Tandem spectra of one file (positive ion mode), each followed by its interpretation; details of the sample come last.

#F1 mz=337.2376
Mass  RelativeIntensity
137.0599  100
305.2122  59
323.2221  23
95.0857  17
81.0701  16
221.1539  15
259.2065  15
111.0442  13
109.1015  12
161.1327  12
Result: Ion formula C20H33O4+; adduct and structure open. (p = 1.00). Observed at 11.0 min.
Fragment ions: 323.2221: C19H31O4+ (loss of CH2); 305.2122: C19H29O3+ (loss of CH4O); 259.2065: C18H27O+ (loss of C2H6O3); 221.1539: C14H21O2+; 161.1327: C12H17+; 137.0599: C8H9O2+; 111.0442: C6H7O2+; 109.1015: C8H13+; 95.0857: C7H11+; 81.0701: C6H9+

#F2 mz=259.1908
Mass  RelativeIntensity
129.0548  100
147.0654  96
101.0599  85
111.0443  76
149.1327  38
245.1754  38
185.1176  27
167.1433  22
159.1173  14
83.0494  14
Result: Likely formula C14H26O4 ([M+H]+, ion C14H27O4+). (p = 0.96). Observed at 10.5 min.
Fragment ions: 245.1754: C13H25O4+ (loss of CH2); 185.1176: C10H17O3+ (loss of C4H10O); 167.1433: C11H19O+ (loss of C3H8O3); 159.1173: C12H15+; 149.1327: C11H17+; 147.0654: C6H11O4+; 129.0548: C6H9O3+; 111.0443: C6H7O2+; 101.0599: C5H9O2+; 83.0494: C5H7O+

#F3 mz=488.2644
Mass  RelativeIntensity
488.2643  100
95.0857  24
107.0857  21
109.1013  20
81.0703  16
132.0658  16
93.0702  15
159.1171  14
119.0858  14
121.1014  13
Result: Best ion formula, uncertain: C27H38NO7+. (p = 0.73). Observed at 10.5 min.
Fragment ions: 488.2643: C27H38NO7+ precursor; 159.1171: C12H15+; 132.0658: C5H10NO3+; 121.1014: C9H13+; 119.0858: C9H11+; 109.1013: C8H13+; 107.0857: C8H11+; 95.0857: C7H11+; 93.0702: C7H9+; 81.0703: C6H9+

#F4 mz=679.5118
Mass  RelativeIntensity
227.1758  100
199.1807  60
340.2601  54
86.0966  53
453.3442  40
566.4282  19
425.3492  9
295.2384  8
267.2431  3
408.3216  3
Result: Ion formula C36H67N6O6+; adduct and structure open. Likely class: Carboxylic acids and derivatives. (p = 0.99). Observed at 11.0 min.
Fragment ions: 566.4282: C30H56N5O5+; 453.3442: C24H45N4O4+; 425.3492: C23H45N4O3+; 340.2601: C18H34N3O3+; 295.2384: C17H31N2O2+; 227.1758: C12H23N2O2+; 199.1807: C11H23N2O+; 86.0966: C5H12N+

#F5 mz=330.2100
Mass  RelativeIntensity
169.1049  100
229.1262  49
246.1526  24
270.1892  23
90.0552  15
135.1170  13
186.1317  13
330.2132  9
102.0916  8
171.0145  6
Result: Likely formula C17H31NO3S ([M+H]+, ion C17H32NO3S+). (p = 0.93). Observed at 10.5 min.
Fragment ions: 330.2132: C17H32NO3S+ precursor; 270.1892: C15H28NOS+ (loss of C2H4O2); 246.1526: C12H24NO2S+ (loss of C5H8O); 229.1262: C12H21O2S+; 186.1317: C10H20NS+; 169.1049: C10H17S+; 135.1170: C10H15+; 102.0916: C5H12NO+; 90.0552: C3H8NO2+

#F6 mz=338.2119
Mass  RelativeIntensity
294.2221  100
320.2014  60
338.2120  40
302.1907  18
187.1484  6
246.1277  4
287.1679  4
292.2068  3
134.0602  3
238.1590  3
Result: Ion formula C22H28NO2+; adduct and structure open. (p = 1.00). Observed at 10.8 min.
Fragment ions: 338.2120: C22H28NO2+ precursor; 320.2014: C22H26NO+ (loss of H2O); 302.1907: C22H24N+ (loss of 2 H2O); 294.2221: C21H28N+ (loss of CO2); 187.1484: C14H19+

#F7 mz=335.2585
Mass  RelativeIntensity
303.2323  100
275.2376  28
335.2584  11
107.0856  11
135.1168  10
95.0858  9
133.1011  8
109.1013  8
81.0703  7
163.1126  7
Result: Likely formula C21H34O3 ([M+H]+, ion C21H35O3+). (p = 0.89). Observed at 11.1 min.
Fragment ions: 335.2584: C21H35O3+ precursor; 303.2323: C20H31O2+ (loss of CH4O); 275.2376: C19H31O+ (loss of C2H4O2); 163.1126: C11H15O+; 135.1168: C10H15+; 133.1011: C10H13+; 109.1013: C8H13+; 107.0856: C8H11+; 95.0858: C7H11+; 81.0703: C6H9+

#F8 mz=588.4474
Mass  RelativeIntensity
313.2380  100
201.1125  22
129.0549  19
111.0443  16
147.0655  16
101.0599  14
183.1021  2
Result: Likely formula C32H58O8 ([M+NH4]+, ion C32H62NO8+). (p = 0.98). Observed at 12.1 min.
Fragment ions: 313.2380: C18H33O4+; 201.1125: C10H17O4+; 147.0655: C6H11O4+; 129.0549: C6H9O3+; 111.0443: C6H7O2+; 101.0599: C5H9O2+

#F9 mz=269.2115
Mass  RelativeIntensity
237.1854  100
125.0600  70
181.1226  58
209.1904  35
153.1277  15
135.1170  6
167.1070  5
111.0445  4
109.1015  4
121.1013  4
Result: Ion formula C16H29O3+; adduct and structure open. (p = 0.99). Observed at 10.6 min.
Fragment ions: 237.1854: C15H25O2+ (loss of CH4O); 209.1904: C14H25O+ (loss of C2H4O2); 181.1226: C11H17O2+ (loss of C5H12O); 167.1070: C10H15O2+; 153.1277: C10H17O+; 135.1170: C10H15+; 125.0600: C7H9O2+

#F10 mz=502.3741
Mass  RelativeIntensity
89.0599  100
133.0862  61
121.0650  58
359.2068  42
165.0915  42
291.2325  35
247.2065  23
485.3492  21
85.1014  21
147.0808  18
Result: Ion formula C27H52NO7+; adduct and structure open. Likely class: Benzene and substituted derivatives. (p = 1.00). Observed at 10.7 min.
Fragment ions: 485.3492: C27H49O7+ (loss of NH3); 359.2068: C18H31O7+; 247.2065: C17H27O+; 165.0915: C10H13O2+; 147.0808: C10H11O+; 121.0650: C8H9O+; 85.1014: C6H13+

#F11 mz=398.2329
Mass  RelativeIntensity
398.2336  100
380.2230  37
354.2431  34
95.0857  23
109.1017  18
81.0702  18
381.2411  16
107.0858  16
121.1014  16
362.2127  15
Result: Ion formula C24H32NO4+; adduct and structure open. (p = 0.99). Observed at 10.9 min.
Fragment ions: 398.2336: C24H32NO4+ precursor; 380.2230: C24H30NO3+ (loss of H2O); 362.2127: C24H28NO2+ (loss of 2 H2O); 354.2431: C23H32NO2+ (loss of CO2); 121.1014: C9H13+; 109.1017: C8H13+; 107.0858: C8H11+; 95.0857: C7H11+; 81.0702: C6H9+

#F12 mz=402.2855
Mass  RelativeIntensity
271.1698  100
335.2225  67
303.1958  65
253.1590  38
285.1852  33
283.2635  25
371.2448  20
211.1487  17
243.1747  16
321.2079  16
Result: Likely formula C21H36O6 ([M+NH4]+, ion C21H40NO6+). (p = 0.97). Observed at 10.6 min.
Fragment ions: 371.2448: C20H35O6+ (loss of CH5N); 335.2225: C20H31O4+ (loss of CH9NO2); 303.1958: C19H27O3+ (loss of C2H13NO3); 285.1852: C19H25O2+; 283.2635: C18H35O2+; 271.1698: C18H23O2+; 211.1487: C16H19+

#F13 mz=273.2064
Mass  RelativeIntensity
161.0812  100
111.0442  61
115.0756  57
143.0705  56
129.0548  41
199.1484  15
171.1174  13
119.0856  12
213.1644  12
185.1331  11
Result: Likely formula C15H28O4 ([M+H]+, ion C15H29O4+). (p = 0.92). Observed at 10.8 min.
Fragment ions: 185.1331: C14H17+ (loss of CH12O4); 171.1174: C13H15+; 161.0812: C7H13O4+; 143.0705: C7H11O3+; 129.0548: C6H9O3+; 119.0856: C9H11+; 115.0756: C6H11O2+; 111.0442: C6H7O2+

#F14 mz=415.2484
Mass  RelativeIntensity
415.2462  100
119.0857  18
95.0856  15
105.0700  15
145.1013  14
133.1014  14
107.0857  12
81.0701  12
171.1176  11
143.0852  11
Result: Best ion formula, uncertain: C25H35O5+. (p = 0.76). Observed at 10.6 min.
Fragment ions: 415.2462: C25H35O5+ precursor; 171.1176: C13H15+; 145.1013: C11H13+; 143.0852: C11H11+; 133.1014: C10H13+; 119.0857: C9H11+; 107.0857: C8H11+; 105.0700: C8H9+; 95.0856: C7H11+; 81.0701: C6H9+

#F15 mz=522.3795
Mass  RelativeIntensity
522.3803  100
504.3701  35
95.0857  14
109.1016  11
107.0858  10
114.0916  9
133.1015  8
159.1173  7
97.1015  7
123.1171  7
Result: Likely formula C30H51NO6 ([M+H]+, ion C30H52NO6+). (p = 0.88). Observed at 11.0 min.
Fragment ions: 522.3803: C30H52NO6+ precursor; 504.3701: C30H50NO5+ (loss of H2O); 159.1173: C12H15+; 133.1015: C10H13+; 123.1171: C9H15+; 114.0916: C6H12NO+; 109.1016: C8H13+; 107.0858: C8H11+; 97.1015: C7H13+; 95.0857: C7H11+

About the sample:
Source given for the study: environmental samples
Acquired on: Q Exactive
Material: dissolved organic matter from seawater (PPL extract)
Extract: solid phase extraction (PPL), methanol
Method: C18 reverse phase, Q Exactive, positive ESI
Study: Lab ETNP 2017 and 2018
